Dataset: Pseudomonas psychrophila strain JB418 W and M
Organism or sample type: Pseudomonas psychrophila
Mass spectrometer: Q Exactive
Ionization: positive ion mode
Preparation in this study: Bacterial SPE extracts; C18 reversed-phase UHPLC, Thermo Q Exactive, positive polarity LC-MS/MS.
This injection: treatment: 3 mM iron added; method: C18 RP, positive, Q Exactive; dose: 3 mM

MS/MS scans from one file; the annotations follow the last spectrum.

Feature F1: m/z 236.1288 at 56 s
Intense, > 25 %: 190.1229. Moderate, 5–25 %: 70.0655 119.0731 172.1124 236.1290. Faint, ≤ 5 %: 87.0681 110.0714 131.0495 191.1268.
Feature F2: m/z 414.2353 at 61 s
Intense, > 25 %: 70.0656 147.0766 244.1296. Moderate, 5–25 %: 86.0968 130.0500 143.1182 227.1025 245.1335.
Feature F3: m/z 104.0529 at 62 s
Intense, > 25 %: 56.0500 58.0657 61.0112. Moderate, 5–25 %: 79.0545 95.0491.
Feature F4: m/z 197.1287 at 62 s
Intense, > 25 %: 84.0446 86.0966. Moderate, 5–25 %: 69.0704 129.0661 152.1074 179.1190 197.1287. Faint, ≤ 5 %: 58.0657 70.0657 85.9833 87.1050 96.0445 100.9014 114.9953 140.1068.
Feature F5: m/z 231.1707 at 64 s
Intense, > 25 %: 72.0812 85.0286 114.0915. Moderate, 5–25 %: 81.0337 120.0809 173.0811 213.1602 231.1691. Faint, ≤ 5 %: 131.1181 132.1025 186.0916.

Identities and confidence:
F1 (236.1288): C13H18NO3+; most likely C13H17NO3 as [M+H]+. No structure assigned. Likely class: Carboxylic acids and derivatives. Estimated probability 0.99.
Chance of each structure for C13H17NO3 [M+H]+: CC(=O)C(C)NC(Cc1ccccc1)C(=O)O (in silico): 0.19; none of these: 0.81
Peaks: 236.1290 C13H18NO3+ (precursor); 190.1229 C12H16NO+ (loss of CH2O2); 172.1124 C12H14N+ (loss of CH2O2 + H2O); 131.0495 C9H7O+; 119.0731 C8H9N+•; 70.0655 C4H8N+
F2 (414.2353): C18H32N5O6+; most likely C18H31N5O6 as [M+H]+. No structure assigned. Likely class: Polypeptides.
Chance of each structure for C18H31N5O6 [M+H]+: CC(C)CC(NC(=O)CN)C(=O)N1CCCC1C(=O)NC(CCC(N)=O)C(=O)O (in silico): 0.06; CCC(C)C(NC(=O)CN)C(=O)N1CCCC1C(=O)NC(CCC(N)=O)C(=O)O (in silico): 0.05; none of these: 0.89
Peaks: 244.1296 C10H18N3O4+; 227.1025 C10H15N2O4+; 147.0766 C5H11N2O3+; 143.1182 C7H15N2O+; 130.0500 C5H8NO3+; 86.0968 C5H12N+; 70.0656 C4H8N+
F3 (104.0529): C4H10NS+; most likely C4H9NS as [M+H]+. No structure assigned.
Chance of each structure for C4H9NS [M+H]+: CSCCC=N (in silico): 0.17; 1-(methylsulfanylmethyl)aziridine, CSCN1CC1: 0.10; N-(methylsulfanylmethyl)ethenamine, C=CNCSC: 0.05; none of these: 0.68
Peaks: 61.0112 C2H5S+ (loss of C2H5N); 58.0657 C3H8N+ (loss of CH2S); 56.0500 C3H6N+ (loss of CH4S)
F4 (197.1287): The ion is C10H17N2O2+. Likely class: Carboxylic acids and derivatives.
Peaks: 197.1287 C10H17N2O2+ (precursor); 179.1190 C10H15N2O+ (loss of H2O); 152.1074 C9H14NO+ (loss of CH3NO); 140.1068 C8H14NO+ (loss of C2H3NO); 129.0661 C5H9N2O2+ (loss of C5H8); 96.0445 C5H6NO+; 86.0966 C5H12N+; 84.0446 C4H6NO+; 70.0657 C4H8N+; 69.0704 C5H9+; 58.0657 C3H8N+
F5 (231.1707): C11H23N2O3+; most likely C11H22N2O3 as [M+H]+. No structure assigned.
Chance of each structure for C11H22N2O3 [M+H]+: 2-(6-aminohexanoylamino)-3-methylbutanoic acid, CC(C)C(NC(=O)CCCCCN)C(=O)O: 0.12; CCC(O)CC(=O)NCCCCNC(C)=O (in silico): 0.07; 2-(6-aminohexanoylamino)pentanoic acid, CCCC(NC(=O)CCCCCN)C(=O)O: 0.06; none of these: 0.75
Peaks: 231.1691 C11H23N2O3+ (precursor); 213.1602 C11H21N2O2+ (loss of H2O); 132.1025 C6H14NO2+ (loss of C5H9NO); 131.1181 C6H15N2O+; 120.0809 C8H10N+; 114.0915 C6H12NO+; 85.0286 C4H5O2+; 81.0337 C5H5O+; 72.0812 C4H10N+
